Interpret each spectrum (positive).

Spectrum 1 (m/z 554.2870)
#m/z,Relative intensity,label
91.0540,7.1,C7H7+
93.0697,6.7,C7H9+
95.0853,5.3,C7H11+
103.0387,11.1,
104.1066,2.4,
105.0696,6.9,C8H9+
107.0853,4.6,C8H11+
109.1010,2.6,C8H13+
117.0542,3.5,
117.0695,5.3,C9H9+
119.0852,9.1,C9H11+
121.1008,4.4,C9H13+
129.0694,3.3,C10H9+
131.0851,7.5,C10H11+
133.1008,4.9,C10H13+
135.1163,2.3,C10H15+
143.0852,3.1,C11H11+
145.1006,5.2,C11H13+
147.1162,3.0,C11H15+
157.0490,3.2,C7H9O4+
157.1009,2.6,C12H13+
159.1163,3.9,C12H15+
161.1317,2.1,C12H17+
171.1163,2.6,C13H15+
173.1316,2.4,C13H17+
227.1996,19.1,
354.2766,4.4,
413.2670,100.0,C26H37O4+
Call: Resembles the [M+H]+ spectrum of LPE 22:6 (m/z 526.2928); the precursor differs by +CO. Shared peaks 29, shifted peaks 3. So [M+H]+ of C28H44NO8P. The link is tentative. Elutes at 1011 s.

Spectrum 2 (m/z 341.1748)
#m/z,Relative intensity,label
95.0856,2.9,
105.0696,16.6,C8H9+
109.1012,3.4,
121.0279,12.1,C7H5O2+
135.0797,2.8,
149.0223,6.8,C8H5O3+
149.0592,90.0,C9H9O2+
163.0741,2.6,
165.0894,2.6,
175.1117,3.6,
177.0903,68.5,C11H13O2+
181.0825,2.0,
183.0625,4.8,
191.1059,100.0,C12H15O2+
193.0487,3.9,
209.0775,9.7,
219.1007,99.5,C13H15O3+
257.1526,2.5,
281.1522,3.5,
281.2446,2.1,
323.1666,2.7,
324.9856,10.4,
Call: Ion formula C21H25O4+; adduct and structure open. Class: Organooxygen compounds. Estimated probability 1.00. Elutes at 672 s.

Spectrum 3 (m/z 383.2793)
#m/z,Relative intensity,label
93.0695,2.9,
121.0644,100.0,C8H9O+
133.0855,47.7,
147.0799,10.8,C10H11O+
149.0592,4.9,C9H9O2+
149.0954,2.2,
163.1111,2.2,
165.0904,88.7,C10H13O2+
177.1115,8.3,
183.1007,7.2,C10H15O3+
191.1061,4.0,C12H15O2+
209.1164,22.6,C12H17O3+
227.1270,6.2,C12H19O4+
233.1890,16.1,C16H25O+
271.1530,78.7,C14H23O5+
277.2154,17.1,C18H29O2+
347.2555,2.4,
Call: Likely formula C22H38O5 ([M+H]+, ion C22H39O5+). Class: Benzene and substituted derivatives. Estimated probability 1.00. Elutes at 873 s.
Ranked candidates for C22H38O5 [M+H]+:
- Triton X-45(n=4), CC(C)(C)CC(C)(C)c1ccc(OCCOCCOCCOCCO)cc1 56%
- other 44%

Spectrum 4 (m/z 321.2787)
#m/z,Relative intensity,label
95.0854,3.6,C7H11+
107.0853,2.5,C8H11+
109.1009,9.1,C8H13+
111.0803,3.1,C7H11O+
111.1164,2.7,C8H15+
121.1009,6.6,C9H13+
123.1165,9.2,C9H15+
125.0957,2.3,C8H13O+
135.1163,3.6,C10H15+
137.0957,20.8,C9H13O+
137.1322,2.6,C10H17+
139.1113,9.3,C9H15O+
149.1320,7.0,C11H17+
151.1112,7.6,C10H15O+
151.1475,3.7,C11H19+
163.1478,3.8,C12H19+
165.1270,3.1,C11H17O+
177.1269,4.6,C12H17O+
179.1425,8.4,C12H19O+
191.1786,2.6,C14H23+
193.1581,6.0,C13H21O+
219.1732,3.1,C15H23O+
233.1164,3.6,
235.2048,8.1,C16H27O+
261.2202,5.5,C18H29O+
285.2571,2.7,C21H33+
303.2673,10.3,C21H35O+
321.2779,100.0,precursor
Call: Likely formula C21H36O2 ([M+H]+, ion C21H37O2+). Estimated probability 0.76. Elutes at 926 s.

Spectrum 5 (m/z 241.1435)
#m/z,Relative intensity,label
95.0853,10.6,C7H11+
97.1009,14.2,C7H13+
107.0852,9.6,C8H11+
109.1008,10.9,C8H13+
113.0592,7.5,C6H9O2+
121.1007,17.4,C9H13+
123.0800,12.3,C8H11O+
125.0593,22.8,C7H9O2+
135.0799,7.1,C9H11O+
135.1163,18.6,C10H15+
137.0955,10.6,C9H13O+
139.0748,28.8,C8H11O2+
149.1319,24.5,C11H17+
151.1475,13.4,C11H19+
153.0542,14.0,C8H9O3+
153.0903,11.2,C9H13O2+
159.1162,12.6,C12H15+
163.0747,10.0,C10H11O2+
163.1112,10.6,C11H15O+
165.0903,17.7,C10H13O2+
167.0696,16.0,C9H11O3+
177.1267,74.9,C12H17O+
179.1424,10.1,C12H19O+
181.0854,9.5,C10H13O3+
187.1109,6.8,C13H15O+
195.1370,26.2,C12H19O2+
205.1214,100.0,C13H17O2+
223.1318,65.2,C13H19O3+
Call: Likely formula C13H20O4 ([M+H]+, ion C13H21O4+). Estimated probability 0.94. Elutes at 170 s.

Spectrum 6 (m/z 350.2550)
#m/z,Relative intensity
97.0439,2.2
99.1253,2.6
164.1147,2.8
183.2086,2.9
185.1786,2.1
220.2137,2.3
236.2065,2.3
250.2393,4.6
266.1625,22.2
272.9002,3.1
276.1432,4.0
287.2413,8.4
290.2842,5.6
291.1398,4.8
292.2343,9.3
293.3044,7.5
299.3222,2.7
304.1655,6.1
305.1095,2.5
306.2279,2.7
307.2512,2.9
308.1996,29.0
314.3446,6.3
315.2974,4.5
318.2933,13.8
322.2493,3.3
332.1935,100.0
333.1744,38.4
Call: No annotation. Elutes at 353 s.

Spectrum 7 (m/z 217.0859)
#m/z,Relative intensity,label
133.0645,6.5,C9H9O+
161.0593,100.0,C10H9O2+
161.0957,3.5,
189.0540,27.6,C11H9O3+
189.0905,62.1,C12H13O2+
217.0853,85.9,precursor
Call: Ion formula C13H13O3+; adduct and structure open. Estimated probability 1.00. Elutes at 354 s.

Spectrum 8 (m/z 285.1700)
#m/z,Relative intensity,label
95.0854,4.2,C7H11+
107.0854,6.2,C8H11+
121.1009,5.6,C9H13+
123.0802,4.2,C8H11O+
137.0593,11.1,C8H9O2+
151.0750,15.1,C9H11O2+
151.1477,14.9,C11H19+
153.0907,4.5,C9H13O2+
155.0699,7.9,C8H11O3+
165.0541,4.3,
165.0905,13.0,C10H13O2+
169.0854,6.5,C9H13O3+
175.1476,7.9,C13H19+
179.0699,5.6,
183.0647,14.9,C9H11O4+
193.0855,4.1,
193.1578,3.9,C13H21O+
197.0803,15.4,C10H13O4+
203.1424,6.5,C14H19O+
207.1374,5.2,C13H19O2+
211.0959,6.8,C11H15O4+
211.1686,10.2,C13H23O2+
221.1528,15.3,C14H21O2+
223.1687,5.9,C14H23O2+
239.1636,84.8,C14H23O3+
249.1478,10.8,C15H21O3+
267.1583,46.7,C15H23O4+
285.1687,100.0,precursor
Call: Likely formula C15H24O5 ([M+H]+, ion C15H25O5+). Estimated probability 0.95. Elutes at 167 s.
Ranked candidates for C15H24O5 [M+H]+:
- CCCCC(C)CCCC1=C(O)C(CC(=O)O)OC1=O 10%
- other 90%

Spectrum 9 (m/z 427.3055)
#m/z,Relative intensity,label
93.0697,4.0,C7H9+
111.0437,2.7,
121.0644,100.0,C8H9O+
133.0855,87.0,
147.0800,17.1,C10H11O+
149.0956,3.3,
163.1111,2.6,
165.0904,86.9,C10H13O2+
177.1114,13.0,
185.1163,2.5,
209.1164,31.5,C12H17O3+
227.1269,7.3,C12H19O4+
233.1890,39.3,C16H25O+
271.1531,6.7,C14H23O5+
277.2154,48.2,C18H29O2+
315.1790,46.0,C16H27O6+
Call: Likely formula C24H42O6 ([M+H]+, ion C24H43O6+). Class: Benzene and substituted derivatives. Estimated probability 1.00. Elutes at 860 s.
Ranked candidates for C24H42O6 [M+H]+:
- CC(C)(C)CC(C)(C)c1ccc(OCCOCCOCCOCCOCCO)cc1 52%
- CCCCCC(C)(C)c1ccc(OCCOCCOCCOCCOCCO)cc1 4%
- other 44%

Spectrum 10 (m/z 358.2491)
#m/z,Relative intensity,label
218.1279,2.6,
257.1639,2.5,
275.1745,30.7,C16H23N2O2+
302.1854,100.0,C17H24N3O2+
343.2245,6.9,
358.2478,33.9,precursor
Call: Likely formula C21H31N3O2 ([M+H]+, ion C21H32N3O2+). Estimated probability 0.97. Elutes at 456 s.

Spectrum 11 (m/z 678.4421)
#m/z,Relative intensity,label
103.0388,100.0,C4H7O3+
121.0645,9.6,C8H9O+
133.0855,6.9,C6H13O3+
147.0647,11.1,C6H11O4+
147.0800,6.2,C10H11O+
149.0955,2.2,
165.0904,11.7,C10H13O2+
191.0917,3.2,
209.1164,3.7,
233.1891,20.7,C16H25O+
235.1169,5.7,C10H19O6+
259.2050,2.6,
277.2155,31.7,C18H29O2+
321.2412,2.4,
678.4401,3.6,precursor
Call: Likely formula C34H60O12 ([M+NH4]+, ion C34H64NO12+). Estimated probability 0.99. Elutes at 899 s.
Ranked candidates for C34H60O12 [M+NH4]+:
- CC(C)(C)CC(C)(C)c1ccc(OCCOCCOCCOCCOCCOCCOCCOCCOCCOCC(=O)O)cc1 (in silico) 14%
- CCCCCCCCc1ccc(OCCOCCOCCOCCOCCOCCOCCOCCOCCOCC(=O)O)cc1 14%
- other 72%

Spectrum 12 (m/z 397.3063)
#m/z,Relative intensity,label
95.0851,2.9,
109.1010,3.9,
123.0413,2.6,
123.1164,4.6,C9H15+
135.0797,8.2,C9H11O+
149.0591,21.5,C9H9O2+
149.0957,3.7,
163.0748,100.0,C10H11O2+
163.1120,3.7,
177.1273,3.1,
189.1265,4.1,C13H17O+
207.1013,3.0,
209.0780,4.7,
257.1530,6.7,
267.1193,2.1,
271.1340,2.1,
307.1683,4.5,
309.1472,5.3,
309.2399,2.5,
310.1554,9.3,
323.1674,2.3,
337.2034,9.1,
355.2163,4.4,
361.2137,2.6,
369.2425,5.3,
379.2258,21.4,
Call: Ion formula C22H41N2O4+; adduct and structure open. Another ion of the same compound would help confirm this. Estimated probability 0.92. Elutes at 894 s.

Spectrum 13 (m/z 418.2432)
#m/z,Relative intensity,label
101.0595,6.9,C5H9O2+
111.0438,23.5,C6H7O2+
129.0542,34.1,C6H9O3+
147.0647,7.3,C6H11O4+
183.1008,23.3,C10H15O3+
201.1113,100.0,C10H17O4+
255.1581,8.2,C14H23O4+
273.1686,2.4,
311.1480,5.2,
329.1584,10.3,C16H25O7+
383.2055,2.1,
401.2159,23.5,C20H33O8+
Call: Ion formula C20H36NO8+; adduct and structure open. Estimated probability 1.00. Elutes at 434 s.

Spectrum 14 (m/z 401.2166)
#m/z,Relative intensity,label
101.0595,15.3,C5H9O2+
111.0438,50.5,C6H7O2+
119.0488,9.5,C8H7O+
129.0542,59.3,C6H9O3+
147.0647,10.0,C6H11O4+
183.1009,39.0,C10H15O3+
201.1113,100.0,C10H17O4+
255.1581,8.6,C14H23O4+
311.1476,2.4,
329.1582,2.1,
401.2177,3.8,precursor
Call: Ion formula C20H33O8+; adduct and structure open. Class: Carboxylic acids and derivatives. Estimated probability 1.00. Elutes at 423 s.

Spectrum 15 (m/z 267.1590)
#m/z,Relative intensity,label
109.0646,10.0,C7H9O+
109.1010,3.6,C8H13+
113.0593,3.5,C6H9O2+
121.1009,10.0,C9H13+
123.0802,17.2,C8H11O+
125.0958,10.7,C8H13O+
135.0800,3.9,C9H11O+
137.0593,4.3,C8H9O2+
137.0956,5.2,C9H13O+
139.0750,5.7,C8H11O2+
139.1115,4.3,C9H15O+
151.0724,9.9,
161.1321,4.2,C12H17+
163.1113,6.7,C11H15O+
165.0907,3.5,C10H13O2+
169.0854,32.9,C9H13O3+
183.0647,11.4,C9H11O4+
185.1319,4.0,C14H17+
189.1268,3.8,C13H17O+
203.1423,6.5,C14H19O+
207.1374,4.2,C13H19O2+
209.1166,7.2,C12H17O3+
221.1523,16.5,C14H21O2+
231.1373,4.0,C15H19O2+
235.0959,3.2,
249.1471,6.5,C15H21O3+
249.1819,5.6,
267.1577,100.0,precursor
Call: Ion formula C15H23O4+; adduct and structure open. Estimated probability 1.00. Elutes at 333 s.

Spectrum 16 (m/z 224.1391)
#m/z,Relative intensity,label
93.0697,1.6,C7H9+
102.0911,1.4,C5H12NO+
121.0643,1.4,C8H9O+
123.0549,13.1,C6H7N2O+
124.0389,3.8,C6H6NO2+
140.0817,0.6,C6H10N3O+
141.0654,10.2,C6H9N2O2+
150.0656,1.1,C7H8N3O+
165.0540,3.7,
165.1374,0.6,C10H17N2+
182.1532,0.8,
188.1061,1.0,
206.1163,1.5,
206.1521,0.5,
207.1120,12.5,C11H15N2O2+
208.0316,0.8,
210.0104,0.6,
224.1387,100.0,precursor
Call: Likely formula C11H17N3O2 ([M+H]+, ion C11H18N3O2+). Estimated probability 0.91. Elutes at 638 s.

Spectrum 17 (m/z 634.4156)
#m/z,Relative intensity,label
103.0388,100.0,C4H7O3+
121.0645,10.0,C8H9O+
133.0856,7.3,C6H13O3+
147.0648,11.3,C6H11O4+
147.0801,6.2,C10H11O+
165.0906,14.3,C10H13O2+
191.0919,3.0,
191.1032,2.5,
209.1165,5.6,C12H17O3+
233.1893,20.0,C16H25O+
235.1171,6.8,C10H19O6+
259.2052,2.3,
277.2157,33.8,C18H29O2+
321.2415,2.8,
634.4139,4.3,precursor
Call: Likely formula C32H56O11 ([M+NH4]+, ion C32H60NO11+). Estimated probability 0.92. Elutes at 914 s.
Ranked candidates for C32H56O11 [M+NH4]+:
- CC(C)(C)CC(C)(C)c1ccc(OCCOCCOCCOCCOCCOCCOCCOCCOCC(=O)O)cc1 (in silico) 16%
- CCCCCCCCc1ccc(OCCOCCOCCOCCOCCOCCOCCOCCOCC(=O)O)cc1 7%
- CCCCCCCCc1ccccc1OCCOCCOCCOCCOCCOCCOCCOCCOCC(=O)O 4%
- other 73%

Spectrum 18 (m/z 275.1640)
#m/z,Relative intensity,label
135.0800,1.2,C9H11O+
149.0592,1.8,C9H9O2+
153.0903,0.5,C9H13O2+
173.0958,0.6,C12H13O+
177.0902,0.7,C11H13O2+
187.1110,0.8,C13H15O+
191.1059,1.2,C12H15O2+
201.1272,0.8,C14H17O+
205.0853,0.6,C12H13O3+
205.1214,0.6,C13H17O2+
215.1410,0.5,C15H19O+
217.1210,0.6,C14H17O2+
219.1004,1.4,C13H15O3+
229.1577,3.1,C16H21O+
233.1166,1.0,C14H17O3+
247.1678,0.9,C16H23O2+
257.1526,3.7,C17H21O2+
257.1889,0.9,
275.1626,100.0,precursor
Call: Ion formula C17H23O3+; adduct and structure open. Estimated probability 0.93. Elutes at 705 s.

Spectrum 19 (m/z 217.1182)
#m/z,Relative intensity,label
96.0806,3.9,C6H10N+
98.0598,23.0,C5H8NO+
98.9752,5.8,
99.0439,3.4,C5H7O2+
111.0437,8.1,C6H7O2+
111.0676,6.8,
123.0800,11.0,C8H11O+
133.1006,3.0,
138.0909,36.2,C8H12NO+
147.0796,3.1,
147.1168,2.8,
154.1218,4.4,
155.0697,27.7,C8H11O3+
156.1011,2.6,C8H14NO2+
157.1009,2.9,
158.0121,8.1,
159.1166,5.5,
171.1170,4.6,
172.0963,28.4,C8H14NO3+
173.0804,16.7,C8H13O4+
175.1112,12.8,
175.9842,3.2,
189.0911,4.2,
189.1272,7.2,
199.1096,5.2,
199.1468,3.4,
200.0993,3.2,
217.1183,100.0,precursor
Call: Ion formula C9H17N2O4+; adduct and structure open. Estimated probability 0.99. Elutes at 239 s.

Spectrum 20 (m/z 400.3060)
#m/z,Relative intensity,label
121.0645,28.1,C8H9O+
133.0856,22.4,
147.0800,2.3,
165.0905,35.7,C10H13O2+
177.1114,5.6,
183.1013,4.5,C10H15O3+
209.1165,11.8,C12H17O3+
227.1273,3.6,
233.1893,4.6,
271.1532,100.0,C14H23O5+
277.2152,7.1,
383.2786,3.0,
Call: Likely formula C22H38O5 ([M+NH4]+, ion C22H42NO5+). Estimated probability 1.00. Elutes at 898 s.
Ranked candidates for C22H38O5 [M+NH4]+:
- Triton X-45(n=4), CC(C)(C)CC(C)(C)c1ccc(OCCOCCOCCOCCO)cc1 53%
- CCCCCC(C)(C)c1ccc(OCCOCCOCCOCCO)cc1 4%
- other 43%

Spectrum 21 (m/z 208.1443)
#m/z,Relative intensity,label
107.0602,1.7,C6H7N2+
108.0439,0.9,
123.0451,0.7,
124.0868,3.0,C6H10N3+
125.0705,32.4,C6H9N2O+
134.0713,1.3,
135.0797,0.8,
149.0592,2.2,
149.0950,1.8,C10H13O+
150.0986,1.7,
151.0747,1.4,
152.0777,0.8,
162.0994,1.2,
166.0941,0.7,
190.1330,1.8,C11H16N3+
190.1567,0.9,
191.1166,2.1,C11H15N2O+
208.1434,100.0,precursor
Call: Likely formula C11H17N3O ([M+H]+, ion C11H18N3O+). Estimated probability 0.89. Elutes at 493 s.

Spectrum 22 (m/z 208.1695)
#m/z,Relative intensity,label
93.0695,1.7,C7H9+
95.0853,2.9,C7H11+
96.0807,2.5,C6H10N+
98.0966,1.1,C6H12N+
107.0852,2.5,C8H11+
110.0961,3.6,C7H12N+
121.1008,2.0,C9H13+
124.1115,5.4,C8H14N+
126.0907,1.4,C7H12NO+
132.1011,2.5,
134.1042,1.5,
138.1274,4.3,C9H16N+
148.0829,1.5,
149.0592,3.7,
149.0959,2.0,C10H13O+
150.0989,2.1,
152.0777,1.1,
162.0987,5.0,
162.1350,1.9,
163.1470,1.7,C12H19+
166.0948,1.4,
173.1319,1.9,C13H17+
180.1738,22.4,C12H22N+
190.0950,4.5,
190.1186,2.7,
190.1332,2.1,
190.1575,11.9,C13H20N+
208.1682,100.0,precursor
Call: Likely formula C13H21NO ([M+H]+, ion C13H22NO+). Estimated probability 0.77. Elutes at 382 s.

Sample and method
Source: Homo sapiens
Mass spectrometer: LTQ Orbitrap Velos
Study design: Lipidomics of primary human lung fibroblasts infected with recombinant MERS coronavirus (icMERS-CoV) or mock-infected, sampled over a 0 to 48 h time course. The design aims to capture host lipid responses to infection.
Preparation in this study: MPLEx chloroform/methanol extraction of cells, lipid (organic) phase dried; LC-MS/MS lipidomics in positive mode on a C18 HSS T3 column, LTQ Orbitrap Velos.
Sample metadata: method: lipidomics LC-MS/MS, HSST3 column, positive mode; material: primary lung fibroblasts; treatment: icMERS-CoV infection; time: 12 h
Dataset: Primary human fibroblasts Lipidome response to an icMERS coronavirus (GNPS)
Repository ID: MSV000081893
